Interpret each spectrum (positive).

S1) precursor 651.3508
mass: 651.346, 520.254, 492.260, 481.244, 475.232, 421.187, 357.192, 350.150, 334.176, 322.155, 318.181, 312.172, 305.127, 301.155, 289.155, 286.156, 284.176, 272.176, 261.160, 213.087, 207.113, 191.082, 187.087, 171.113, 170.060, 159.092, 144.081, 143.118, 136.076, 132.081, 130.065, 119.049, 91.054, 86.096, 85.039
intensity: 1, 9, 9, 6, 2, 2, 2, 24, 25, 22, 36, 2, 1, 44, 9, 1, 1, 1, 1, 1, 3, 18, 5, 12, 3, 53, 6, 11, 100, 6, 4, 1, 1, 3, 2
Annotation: Ion C34H47N6O7+, likely [M+H]+ of C34H46N6O7; structure open. Likely class: Polypeptides. RT = 324 s.
Peaks:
  132.081 = C9H10N+
  136.076 = C8H10NO+
  143.118 = C7H15N2O+
  144.081 = C10H10N+
  159.092 = C10H11N2+
  171.113 = C8H15N2O2+
  187.087 = C11H11N2O+
  191.082 = C10H11N2O2+
  289.155 = C16H21N2O3+
  301.155 = C17H21N2O3+
  318.181 = C17H24N3O3+
  322.155 = C19H20N3O2+
  334.176 = C17H24N3O4+
  350.150 = C20H20N3O3+
  481.244 = C26H33N4O5+ (loss of C8H14N2O2)
  492.260 = C27H34N5O4+ (loss of C7H13NO3)
  520.254 = C28H34N5O5+ (loss of C6H13NO2)
  651.346 = C34H47N6O7+ (precursor)

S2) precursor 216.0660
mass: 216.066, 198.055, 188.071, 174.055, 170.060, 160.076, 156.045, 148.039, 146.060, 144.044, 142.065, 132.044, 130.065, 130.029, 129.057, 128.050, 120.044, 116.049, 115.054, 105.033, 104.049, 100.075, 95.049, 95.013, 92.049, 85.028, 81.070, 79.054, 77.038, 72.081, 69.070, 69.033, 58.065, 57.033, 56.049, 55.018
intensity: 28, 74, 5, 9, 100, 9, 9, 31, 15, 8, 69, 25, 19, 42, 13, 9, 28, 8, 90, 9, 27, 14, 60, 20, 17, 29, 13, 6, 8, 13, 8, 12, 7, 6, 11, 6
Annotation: Ion formula C12H10NO3+; adduct and structure open. RT = 324 s.
Peaks:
  55.018 = C3H3O+ (loss of C9H7NO2)
  57.033 = C3H5O+ (loss of C9H5NO2)
  69.033 = C4H5O+ (loss of C8H5NO2)
  77.038 = C6H5+ (loss of C6H5NO3)
  79.054 = C6H7+ (loss of C6H3NO3)
  85.028 = C4H5O2+ (loss of C8H5NO)
  92.049 = C6H6N+ (loss of C6H4O3)
  95.013 = C5H3O2+ (loss of C7H7NO)
  95.049 = C6H7O+ (loss of C6H3NO2)
  104.049 = C7H6N+ (loss of C5H4O3)
  105.033 = C7H5O+ (loss of C5H5NO2)
  115.054 = C9H7+ (loss of C3H3NO3)
  116.049 = C8H6N+ (loss of C4H4O3)
  120.044 = C7H6NO+ (loss of C5H4O2)
  128.050 = C9H6N+ (loss of C3H4O3)
  129.057 = C9H7N+•
  130.065 = C9H8N+ (loss of C3H2O3)
  132.044 = C8H6NO+ (loss of C4H4O2)
  142.065 = C10H8N+ (loss of C2H2O3)
  144.044 = C9H6NO+ (loss of C3H4O2)
  146.060 = C9H8NO+ (loss of C3H2O2)
  148.039 = C8H6NO2+ (loss of C4H4O)
  156.045 = C10H6NO+ (loss of C2H4O2)
  160.076 = C10H10NO+ (loss of C2O2)
  170.060 = C11H8NO+ (loss of CH2O2)
  174.055 = C10H8NO2+ (loss of C2H2O)
  188.071 = C11H10NO2+ (loss of CO)
  198.055 = C12H8NO2+ (loss of H2O)
  216.066 = C12H10NO3+ (precursor)

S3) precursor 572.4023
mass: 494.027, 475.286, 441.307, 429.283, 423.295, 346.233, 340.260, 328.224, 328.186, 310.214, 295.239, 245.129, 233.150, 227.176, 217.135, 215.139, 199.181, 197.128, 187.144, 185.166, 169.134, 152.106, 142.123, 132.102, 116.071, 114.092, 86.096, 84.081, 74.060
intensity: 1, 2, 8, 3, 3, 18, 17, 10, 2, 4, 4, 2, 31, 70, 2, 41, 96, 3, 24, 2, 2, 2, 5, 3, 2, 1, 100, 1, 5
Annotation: Ion C28H54N5O7+, likely [M+H]+ of C28H53N5O7; structure open. Likely class: Carboxylic acids and derivatives. RT = 325 s.
Peaks:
  74.060 = C3H8NO+
  86.096 = C5H12N+
  142.123 = C8H16NO+
  187.144 = C9H19N2O2+
  199.181 = C11H23N2O+
  215.139 = C10H19N2O3+
  227.176 = C12H23N2O2+
  233.150 = C10H21N2O4+
  295.239 = C17H31N2O2+
  328.224 = C16H30N3O4+
  340.260 = C18H34N3O3+
  346.233 = C16H32N3O5+
  441.307 = C22H41N4O5+ (loss of C6H13NO2)

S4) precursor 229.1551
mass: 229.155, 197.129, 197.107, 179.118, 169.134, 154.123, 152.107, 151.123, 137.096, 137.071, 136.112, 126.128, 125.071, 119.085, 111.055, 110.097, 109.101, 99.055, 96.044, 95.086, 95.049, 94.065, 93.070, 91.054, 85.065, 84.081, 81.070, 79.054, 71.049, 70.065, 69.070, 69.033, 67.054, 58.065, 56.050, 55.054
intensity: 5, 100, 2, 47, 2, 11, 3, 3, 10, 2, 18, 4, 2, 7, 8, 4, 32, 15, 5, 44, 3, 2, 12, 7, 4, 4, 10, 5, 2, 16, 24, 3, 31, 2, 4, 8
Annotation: Level 3: related to the [M+H]+ ion of Dethiobiotin, CC1N=C(O)NC1CCCCCC(=O)O, with +CH2 (+14.0157 Da). Formula C11H20N2O3, [M+H]+. Likely change: one more CH2 (methylated form or homolog). RT = 326 s.
Peaks:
  55.054 = C4H7+ (loss of C7H14N2O3)
  56.050 = C3H6N+ (loss of C8H15NO3)
  58.065 = C3H8N+ (loss of C8H13NO3)
  67.054 = C5H7+ (loss of C6H14N2O3)
  69.033 = C4H5O+ (loss of C7H16N2O2)
  69.070 = C5H9+ (loss of C6H12N2O3)
  70.065 = C4H8N+ (loss of C7H13NO3)
  71.049 = C4H7O+ (loss of C7H14N2O2)
  79.054 = C6H7+ (loss of C5H14N2O3)
  81.070 = C6H9+ (loss of C5H12N2O3)
  84.081 = C5H10N+ (loss of C6H11NO3)
  85.065 = C5H9O+ (loss of C6H12N2O2)
  91.054 = C7H7+ (loss of C4H14N2O3)
  93.070 = C7H9+ (loss of C4H12N2O3)
  94.065 = C6H8N+ (loss of C5H13NO3)
  95.049 = C6H7O+ (loss of C5H14N2O2)
  95.086 = C7H11+ (loss of C4H10N2O3)
  96.044 = C5H6NO+ (loss of C6H15NO2)
  99.055 = C4H7N2O+ (loss of C7H14O2)
  109.101 = C8H13+ (loss of C3H8N2O3)
  110.097 = C7H12N+ (loss of C4H9NO3)
  111.055 = C5H7N2O+ (loss of C6H14O2)
  119.085 = C9H11+ (loss of C2H10N2O3)
  125.071 = C6H9N2O+ (loss of C5H12O2)
  126.128 = C8H16N+ (loss of C3H5NO3)
  136.112 = C9H14N+ (loss of C2H7NO3)
  137.096 = C9H13O+ (loss of C2H8N2O2)
  151.123 = C9H15N2+ (loss of C2H6O3)
  152.107 = C9H14NO+ (loss of C2H7NO2)
  154.123 = C9H16NO+ (loss of C2H5NO2)
  169.134 = C9H17N2O+ (loss of C2H4O2)
  179.118 = C10H15N2O+ (loss of CH6O2)
  197.129 = C10H17N2O2+ (loss of CH4O)
  229.155 = C11H21N2O3+ (precursor)

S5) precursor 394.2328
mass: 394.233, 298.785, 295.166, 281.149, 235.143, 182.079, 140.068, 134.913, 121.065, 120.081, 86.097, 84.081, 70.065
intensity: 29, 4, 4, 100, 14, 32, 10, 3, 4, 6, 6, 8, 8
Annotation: Ion C18H33N3NaO5+, likely [M+Na]+ of C18H33N3O5; structure open. RT = 328 s.
Peaks:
  70.065 = C4H8N+
  84.081 = C5H10N+
  86.097 = C5H12N+
  120.081 = C8H10N+
  140.068 = C5H11NNaO2+
  182.079 = C7H13NNaO3+
  235.143 = C11H20N2NaO2+ (loss of C7H13NO3)
  281.149 = C14H21N2O4+ (loss of C4H12NNaO)
  394.233 = C18H33N3NaO5+ (precursor)

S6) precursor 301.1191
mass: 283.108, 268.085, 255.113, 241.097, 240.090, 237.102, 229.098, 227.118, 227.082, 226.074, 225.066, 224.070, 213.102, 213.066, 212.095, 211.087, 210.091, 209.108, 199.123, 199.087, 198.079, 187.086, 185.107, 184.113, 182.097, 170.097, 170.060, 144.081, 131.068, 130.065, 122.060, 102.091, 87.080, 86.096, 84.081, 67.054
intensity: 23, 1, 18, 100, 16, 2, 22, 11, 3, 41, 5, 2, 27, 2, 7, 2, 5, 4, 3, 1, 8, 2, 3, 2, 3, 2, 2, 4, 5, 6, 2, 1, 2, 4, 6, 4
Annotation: Ion C16H17N2O4+, likely [M+H]+ of C16H16N2O4; structure open. RT = 328 s.
Peaks:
  84.081 = C5H10N+
  130.065 = C9H8N+ (loss of C7H9NO4)
  209.108 = C14H13N2+ (loss of C2H4O4)
  210.091 = C14H12NO+ (loss of C2H5NO3)
  213.102 = C13H13N2O+ (loss of C3H4O3)
  225.066 = C13H9N2O2+ (loss of C3H8O2)
  226.074 = C13H10N2O2+•
  227.118 = C14H15N2O+ (loss of C2H2O3)
  229.098 = C13H13N2O2+ (loss of C3H4O2)
  240.090 = C14H12N2O2+•
  241.097 = C14H13N2O2+ (loss of C2H4O2)
  255.113 = C15H15N2O2+ (loss of CH2O2)
  283.108 = C16H15N2O3+ (loss of H2O)

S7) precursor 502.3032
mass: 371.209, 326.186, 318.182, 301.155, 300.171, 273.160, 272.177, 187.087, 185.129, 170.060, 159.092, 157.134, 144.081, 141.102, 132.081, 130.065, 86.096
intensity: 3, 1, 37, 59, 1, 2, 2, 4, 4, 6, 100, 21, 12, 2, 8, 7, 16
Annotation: Ion C26H40N5O5+, likely [M+H]+ of C26H39N5O5; structure open. Likely class: Polypeptides. RT = 329 s.
Peaks:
  86.096 = C5H12N+
  130.065 = C9H8N+
  132.081 = C9H10N+
  144.081 = C10H10N+
  157.134 = C8H17N2O+
  159.092 = C10H11N2+
  170.060 = C11H8NO+
  301.155 = C17H21N2O3+
  318.182 = C17H24N3O3+ (loss of C9H16N2O2)

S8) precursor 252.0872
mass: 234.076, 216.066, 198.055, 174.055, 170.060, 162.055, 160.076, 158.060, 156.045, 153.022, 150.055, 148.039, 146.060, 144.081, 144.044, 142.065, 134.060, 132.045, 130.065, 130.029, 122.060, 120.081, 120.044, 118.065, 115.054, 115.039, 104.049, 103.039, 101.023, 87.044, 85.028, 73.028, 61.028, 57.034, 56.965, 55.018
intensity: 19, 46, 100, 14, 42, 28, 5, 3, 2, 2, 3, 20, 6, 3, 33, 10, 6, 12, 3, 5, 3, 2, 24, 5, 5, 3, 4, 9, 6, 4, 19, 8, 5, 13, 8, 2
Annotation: Ion formula C12H14NO5+; adduct and structure open. RT = 329 s.
Peaks:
  57.034 = C3H5O+ (loss of C9H9NO4)
  61.028 = C2H5O2+ (loss of C10H9NO3)
  73.028 = C3H5O2+ (loss of C9H9NO3)
  85.028 = C4H5O2+ (loss of C8H9NO3)
  101.023 = C4H5O3+ (loss of C8H9NO2)
  103.039 = C4H7O3+ (loss of C8H7NO2)
  115.054 = C9H7+ (loss of C3H7NO5)
  118.065 = C8H8N+ (loss of C4H6O5)
  120.044 = C7H6NO+ (loss of C5H8O4)
  132.045 = C8H6NO+ (loss of C4H8O4)
  134.060 = C8H8NO+ (loss of C4H6O4)
  142.065 = C10H8N+ (loss of C2H6O5)
  144.044 = C9H6NO+ (loss of C3H8O4)
  146.060 = C9H8NO+ (loss of C3H6O4)
  148.039 = C8H6NO2+ (loss of C4H8O3)
  160.076 = C10H10NO+ (loss of C2H4O4)
  162.055 = C9H8NO2+ (loss of C3H6O3)
  170.060 = C11H8NO+ (loss of CH6O4)
  174.055 = C10H8NO2+ (loss of C2H6O3)
  198.055 = C12H8NO2+ (loss of 3 H2O)
  216.066 = C12H10NO3+ (loss of 2 H2O)
  234.076 = C12H12NO4+ (loss of H2O)
Structure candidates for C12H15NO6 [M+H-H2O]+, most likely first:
  2-(2,3,4,5-tetrahydroxypent-1-enylamino)benzoic acid, O=C(O)c1ccccc1NC=C(O)C(O)C(O)CO 0.47
  none of these 0.53

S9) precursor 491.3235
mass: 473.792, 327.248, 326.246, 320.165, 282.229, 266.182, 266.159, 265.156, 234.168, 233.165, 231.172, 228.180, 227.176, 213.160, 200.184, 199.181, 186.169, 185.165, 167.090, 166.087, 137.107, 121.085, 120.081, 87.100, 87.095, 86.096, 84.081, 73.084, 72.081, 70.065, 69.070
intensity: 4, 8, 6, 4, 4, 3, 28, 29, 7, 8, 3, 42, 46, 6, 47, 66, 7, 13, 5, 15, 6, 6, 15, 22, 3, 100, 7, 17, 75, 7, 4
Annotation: Ion C26H43N4O5+, likely [M+H]+ of C26H42N4O5; structure open. Likely class: Polypeptides. RT = 329 s.
Peaks:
  70.065 = C4H8N+
  72.081 = C4H10N+
  84.081 = C5H10N+
  86.096 = C5H12N+
  120.081 = C8H10N+
  137.107 = C8H13N2+
  166.087 = C9H12NO2+
  185.165 = C10H21N2O+
  199.181 = C11H23N2O+
  213.160 = C11H21N2O2+
  227.176 = C12H23N2O2+
  233.165 = C14H21N2O+
Structure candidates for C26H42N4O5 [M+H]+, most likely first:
  CC(C)CC(N)C(=O)NC(CC(C)C)C(=O)NC(C(=O)NC(Cc1ccccc1)C(=O)O)C(C)C 0.12
  CCC(C)C(NC(=O)C(N)CC(C)C)C(=O)NC(C(=O)NC(Cc1ccccc1)C(=O)O)C(C)C (in silico) 0.03
  none of these 0.85

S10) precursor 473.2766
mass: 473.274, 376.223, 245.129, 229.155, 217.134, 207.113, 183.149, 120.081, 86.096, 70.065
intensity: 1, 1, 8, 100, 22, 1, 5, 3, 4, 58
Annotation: Ion formula C25H37N4O5+; adduct and structure open. Likely class: Polypeptides. RT = 330 s.
Peaks:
  70.065 = C4H8N+
  86.096 = C5H12N+
  183.149 = C10H19N2O+
  217.134 = C13H17N2O+
  229.155 = C11H21N2O3+
  245.129 = C14H17N2O2+
  473.274 = C25H37N4O5+ (precursor)

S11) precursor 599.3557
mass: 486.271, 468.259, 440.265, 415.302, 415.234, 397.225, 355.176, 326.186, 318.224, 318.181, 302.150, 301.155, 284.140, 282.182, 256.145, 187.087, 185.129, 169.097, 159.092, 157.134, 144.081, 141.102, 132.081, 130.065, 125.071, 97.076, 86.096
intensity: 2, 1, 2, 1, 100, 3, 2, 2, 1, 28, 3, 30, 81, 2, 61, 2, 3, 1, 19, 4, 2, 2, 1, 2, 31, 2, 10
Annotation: Ion C31H47N6O6+, likely [M+H]+ of C31H46N6O6; structure open. Likely class: Polypeptides. RT = 330 s.
Peaks:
  86.096 = C5H12N+
  125.071 = C6H9N2O+
  157.134 = C8H17N2O+
  159.092 = C10H11N2+
  256.145 = C15H18N3O+
  284.140 = C16H18N3O2+
  301.155 = C17H21N2O3+
  318.181 = C17H24N3O3+
  415.234 = C22H31N4O4+ (loss of C9H16N2O2)

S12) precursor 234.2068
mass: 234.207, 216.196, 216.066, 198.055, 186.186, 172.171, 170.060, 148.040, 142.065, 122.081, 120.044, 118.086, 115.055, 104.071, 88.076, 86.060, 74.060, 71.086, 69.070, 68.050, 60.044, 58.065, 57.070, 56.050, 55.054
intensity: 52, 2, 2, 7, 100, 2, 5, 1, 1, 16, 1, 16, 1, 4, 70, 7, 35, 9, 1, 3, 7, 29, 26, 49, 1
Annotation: Ion formula C12H28NO3+; adduct and structure open. Likely class: Organonitrogen compounds. RT = 330 s.
Peaks:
  56.050 = C3H6N+ (loss of C9H22O3)
  57.070 = C4H9+ (loss of C8H19NO3)
  58.065 = C3H8N+ (loss of C9H20O3)
  60.044 = C2H6NO+ (loss of C10H22O2)
  71.086 = C5H11+ (loss of C7H17NO3)
  74.060 = C3H8NO+ (loss of C9H20O2)
  86.060 = C4H8NO+ (loss of C8H20O2)
  88.076 = C4H10NO+ (loss of C8H18O2)
  118.086 = C5H12NO2+ (loss of C7H16O)
  122.081 = C4H12NO3+ (loss of C8H16)
  186.186 = C11H24NO+ (loss of CH4O2)
  234.207 = C12H28NO3+ (precursor)

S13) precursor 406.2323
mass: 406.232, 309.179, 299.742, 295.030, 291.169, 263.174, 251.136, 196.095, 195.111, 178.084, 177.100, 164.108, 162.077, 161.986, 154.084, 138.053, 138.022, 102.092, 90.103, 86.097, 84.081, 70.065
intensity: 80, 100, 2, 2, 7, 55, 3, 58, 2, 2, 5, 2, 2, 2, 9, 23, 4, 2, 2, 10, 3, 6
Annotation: Ion C19H33N3NaO5+, likely [M+Na]+ of C19H33N3O5; structure open. Likely class: Carboxylic acids and derivatives. RT = 330 s.
Peaks:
  70.065 = C4H8N+
  86.097 = C5H12N+
  138.053 = C5H9NNaO2+
  154.084 = C6H13NNaO2+
  177.100 = C8H14N2NaO+
  196.095 = C8H15NNaO3+
  263.174 = C13H24N2NaO2+ (loss of C6H9NO3)
  291.169 = C14H24N2NaO3+ (loss of C5H9NO2)
  309.179 = C14H26N2NaO4+ (loss of C5H7NO)
  406.232 = C19H33N3NaO5+ (precursor)

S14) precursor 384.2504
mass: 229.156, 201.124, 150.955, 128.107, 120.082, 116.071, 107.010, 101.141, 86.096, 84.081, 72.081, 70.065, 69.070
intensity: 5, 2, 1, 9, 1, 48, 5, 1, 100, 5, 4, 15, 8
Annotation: Ion C19H34N3O5+, likely [M+H]+ of C19H33N3O5; structure open. Likely class: Carboxylic acids and derivatives. RT = 331 s.
Peaks:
  69.070 = C5H9+
  70.065 = C4H8N+
  72.081 = C4H10N+
  84.081 = C5H10N+
  86.096 = C5H12N+
  116.071 = C5H10NO2+
  128.107 = C7H14NO+
Structure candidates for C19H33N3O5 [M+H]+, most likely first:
  CCC(C)C(NC(C)=O)C(=O)NC(C(=O)N1CCCC1C(=O)O)C(C)CC (in silico) 0.06
  CCC(C)C(NC(C)=O)C(=O)NC(CC(C)C)C(=O)N1CCCC1C(=O)O (in silico) 0.05
  none of these 0.89

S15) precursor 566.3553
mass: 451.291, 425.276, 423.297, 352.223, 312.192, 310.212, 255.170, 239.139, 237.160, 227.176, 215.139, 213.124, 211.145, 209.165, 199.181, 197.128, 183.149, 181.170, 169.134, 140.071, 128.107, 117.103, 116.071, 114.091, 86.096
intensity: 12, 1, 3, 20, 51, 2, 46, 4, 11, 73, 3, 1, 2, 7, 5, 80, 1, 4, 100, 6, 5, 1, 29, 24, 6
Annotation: Ion C28H48N5O7+, likely [M+H]+ of C28H47N5O7; structure open. Likely class: Polypeptides. RT = 331 s.
Peaks:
  86.096 = C5H12N+
  114.091 = C6H12NO+
  116.071 = C5H10NO2+
  128.107 = C7H14NO+
  140.071 = C7H10NO2+
  169.134 = C9H17N2O+
  181.170 = C11H21N2+
  197.128 = C10H17N2O2+
  199.181 = C11H23N2O+
  209.165 = C12H21N2O+
  227.176 = C12H23N2O2+
  237.160 = C13H21N2O2+
  255.170 = C13H23N2O3+
  312.192 = C15H26N3O4+
  352.223 = C18H30N3O4+
  451.291 = C23H39N4O5+ (loss of C5H9NO2)

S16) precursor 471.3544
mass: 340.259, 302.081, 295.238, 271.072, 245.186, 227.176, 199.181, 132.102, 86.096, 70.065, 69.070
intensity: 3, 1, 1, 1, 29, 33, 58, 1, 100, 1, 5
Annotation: Ion C24H47N4O5+, likely [M+H]+ of C24H46N4O5; structure open. RT = 331 s.
Peaks:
  69.070 = C5H9+
  86.096 = C5H12N+
  199.181 = C11H23N2O+
  227.176 = C12H23N2O2+
  245.186 = C12H25N2O3+

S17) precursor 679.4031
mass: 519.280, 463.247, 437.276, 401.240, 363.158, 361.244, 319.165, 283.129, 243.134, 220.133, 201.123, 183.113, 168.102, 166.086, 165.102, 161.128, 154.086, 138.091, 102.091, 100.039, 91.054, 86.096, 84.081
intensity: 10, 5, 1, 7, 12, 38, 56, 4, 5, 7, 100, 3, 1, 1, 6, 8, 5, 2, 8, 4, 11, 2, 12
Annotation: Ion C33H55N6O9+, likely [M+H]+ of C33H54N6O9; structure open. Likely class: Benzene and substituted derivatives. RT = 331 s.
Peaks:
  84.081 = C5H10N+
  91.054 = C7H7+
  100.039 = C4H6NO2+
  102.091 = C5H12NO+
  154.086 = C8H12NO2+
  161.128 = C7H17N2O2+
  165.102 = C9H13N2O+
  201.123 = C9H17N2O3+
  220.133 = C13H18NO2+
  243.134 = C11H19N2O4+
  283.129 = C13H19N2O5+
  319.165 = C17H23N2O4+
  361.244 = C16H33N4O5+
  363.158 = C23H23O4+
  401.240 = C18H33N4O6+
Structure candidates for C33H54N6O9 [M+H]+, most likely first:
  CC(=O)N(O)CCCCCNC(=O)CCC(=O)N(O)CCCCCNC(=O)CCC(=O)N(O)CCCCCNC(=O)Cc1ccccc1 0.23
  CC(=O)NCCCCCN(O)C(=O)CCC(=O)NCCCCCN(O)C(=O)CCC(=O)NCCCCCN(O)C(=O)Cc1ccccc1 (in silico) 0.03
  none of these 0.74

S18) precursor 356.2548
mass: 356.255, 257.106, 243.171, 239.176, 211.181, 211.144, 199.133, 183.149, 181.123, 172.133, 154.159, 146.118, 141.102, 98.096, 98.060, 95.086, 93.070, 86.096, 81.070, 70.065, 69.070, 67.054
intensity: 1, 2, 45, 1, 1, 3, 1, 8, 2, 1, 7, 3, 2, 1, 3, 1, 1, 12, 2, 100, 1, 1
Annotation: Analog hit: diprotin A | CCC(C)C(N)C(=O)N1CCCC1C(=O)NC(C(=O)O)C(C)CC | [M+H]+ | delta +14.0157 | +CH2. Likely C18H33N3O4, observed as [M+H]+. Likely change: one more CH2 (methylated form or homolog). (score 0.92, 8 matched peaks). RT = 332 s.
Peaks:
  69.070 = C5H9+
  70.065 = C4H8N+
  86.096 = C5H12N+
  98.060 = C5H8NO+
  146.118 = C7H16NO2+
  183.149 = C10H19N2O+ (loss of C8H15NO3)
  211.144 = C11H19N2O2+ (loss of C7H15NO2)
  243.171 = C12H23N2O3+ (loss of C6H11NO)
  356.255 = C18H34N3O4+ (precursor)

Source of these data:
Organism: Streptomyces coelicolor
Instrument: Orbitrap ID-X
Method: Orbitrap ID-X LC-MS/MS
Extract: butanol
Study: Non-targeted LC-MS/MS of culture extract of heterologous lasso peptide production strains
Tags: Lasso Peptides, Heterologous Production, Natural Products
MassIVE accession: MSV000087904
